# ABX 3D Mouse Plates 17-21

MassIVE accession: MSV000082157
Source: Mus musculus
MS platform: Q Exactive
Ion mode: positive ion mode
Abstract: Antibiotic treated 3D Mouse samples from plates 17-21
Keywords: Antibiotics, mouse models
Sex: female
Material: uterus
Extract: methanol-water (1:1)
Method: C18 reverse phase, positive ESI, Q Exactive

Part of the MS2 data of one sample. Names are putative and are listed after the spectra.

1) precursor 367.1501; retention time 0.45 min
230.0811(100%) <C13H12NO3+>
229.0973(62%) <C13H13N2O2+>
144.0807(58%) <C10H10N+>
247.1076(50%)
156.0807(47%) <C11H10N+>
188.0704(47%) <C11H10NO2+>
202.0863(42%) <C12H12NO2+>
184.0760(35%) <C12H10NO+>
170.0600(31%) <C11H8NO+>
332.1125(29%) <C17H18NO6+>
367.1503(29%) <C17H23N2O7+ (precursor)>
130.0653(22%) <C9H8N+>
258.1128(20%) <C15H16NO3+>
168.0805(15%) <C12H10N+>
2) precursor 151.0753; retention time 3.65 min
151.0754(100%) <C9H11O2+ (precursor)>
105.0699(51%) <C8H9+>
95.0491(43%) <C6H7O+>
109.0649(42%) <C7H9O+>
133.0648(36%) <C9H9O+>
123.0804(30%) <C8H11O+>
81.0701(15%) <C6H9+>
95.0855(14%) <C7H11+>
79.0543(9%) <C6H7+>
67.0546(7%) <C5H7+>
118.9672(6%)
55.0183(2%) <C3H3O+>
134.0683(2%)
91.0542(2%)
3) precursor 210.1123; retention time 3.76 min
128.0343(100%) <C5H6NO3+>
128.9508(44%)
210.1133(39%) <C11H16NO3+ (precursor)>
81.0701(23%) <C6H9+>
82.0288(20%) <C4H4NO+>
95.0854(18%) <C7H11+>
146.9618(17%)
109.0649(12%) <C7H9O+>
187.9180(8%)
186.9649(6%)
79.0545(6%) <C6H7+>
164.1067(6%) <C10H14NO+>
173.8770(5%)
4) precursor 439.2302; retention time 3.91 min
439.2303(100%) <C21H36NaO8+ (precursor)>
169.0468(15%) <C6H10NaO4+>
393.1874(10%) <C19H30NaO7+>
421.2218(9%)
97.0264(8%) <C3H6NaO2+>
256.2569(7%)
5) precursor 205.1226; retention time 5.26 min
163.1118(100%) <C11H15O+>
113.9637(88%)
205.1223(68%) <C13H17O2+ (precursor)>
145.1013(51%) <C11H13+>
147.0804(48%) <C10H11O+>
131.9742(34%)
187.1117(28%) <C13H15O+>
135.1167(18%) <C10H15+>
159.1167(14%) <C12H15+>
95.0489(10%) <C6H7O+>
119.0854(10%) <C9H11+>
91.0541(10%) <C7H7+>
131.0856(9%) <C10H11+>
121.0645(9%) <C8H9O+>
6) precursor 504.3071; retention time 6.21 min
363.2894(100%) <C23H39O3+>
62.0605(61%) <C2H8NO+>
95.0855(38%) <C7H11+>
104.1070(24%) <C5H14NO+>
81.0700(23%) <C6H9+>
67.0546(13%) <C5H7+>
184.0737(11%) <C5H15NO4P+>
93.0698(9%) <C7H9+>
69.0701(9%) <C5H9+>
289.2536(8%) <C20H33O+>
88.0396(7%) <C3H6NO2+>
86.0965(7%) <C5H12N+>
79.0548(7%) <C6H7+>
332.2963(7%)
7) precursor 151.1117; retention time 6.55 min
151.1117(100%) <C10H15O+ (precursor)>
95.0491(11%) <C6H7O+>
81.0700(8%) <C6H9+>
81.0337(8%) <C5H5O+>
67.0546(6%) <C5H7+>
91.0543(3%) <C7H7+>
95.0855(3%) <C7H11+>
68.9628(3%)
97.0095(3%)
146.9733(2%)
118.9676(2%)
128.0186(2%)
88.0045(2%)
109.1014(2%) <C8H13+>
8) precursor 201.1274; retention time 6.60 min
201.1273(100%) <C14H17O+ (precursor)>
157.1013(75%) <C12H13+>
131.0856(56%) <C10H11+>
145.1015(25%) <C11H13+>
117.9600(18%)
119.9575(14%)
117.0705(14%) <C9H9+>
173.1332(12%) <C13H17+>
183.1172(7%) <C14H15+>
118.9604(6%)
129.0696(5%) <C10H9+>
177.9568(5%)
137.9682(5%)
135.9704(5%)

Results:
1 (367.1501): [M+H]+ of C17H22N2O7. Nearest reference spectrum 1-beta-D-Glucopyranosyl-L-tryptophan, NC(Cc1cn(C2OC(CO)C(O)C(O)C2O)c2ccccc12)C(=O)O; the fit is partial, so an isomer is as likely.
2 (151.0753): Composition C9H11O2+; not identified further.
3 (210.1123): Composition C11H16NO3+; not identified further.
4 (439.2302): Composition C21H36NaO8+; not identified further.
5 (205.1226): Composition C13H17O2+; not identified further.
6 (504.3071): Composition C25H47NO7P+; not identified further. Class: Glycerophospholipids.
7 (151.1117): Composition C10H15O+; not identified further.
8 (201.1274): Composition C14H17O+; not identified further.
Candidates for C14H18O2 [M+H-H2O]+, with the chance of each: 5-(2,3-dihydro-1H-inden-5-yl)pentanoic acid, O=C(O)CCCCc1ccc2c(c1)CCC2 (0.23); 4-(5,6,7,8-tetrahydronaphthalen-2-yl)butanoic acid, O=C(O)CCCc1ccc2c(c1)CCCC2 (0.07); 4-(1,2,3,4-tetrahydronaphthalen-1-yl)butanoic acid, O=C(O)CCCC1CCCc2ccccc21 (0.03); none of these (0.67)
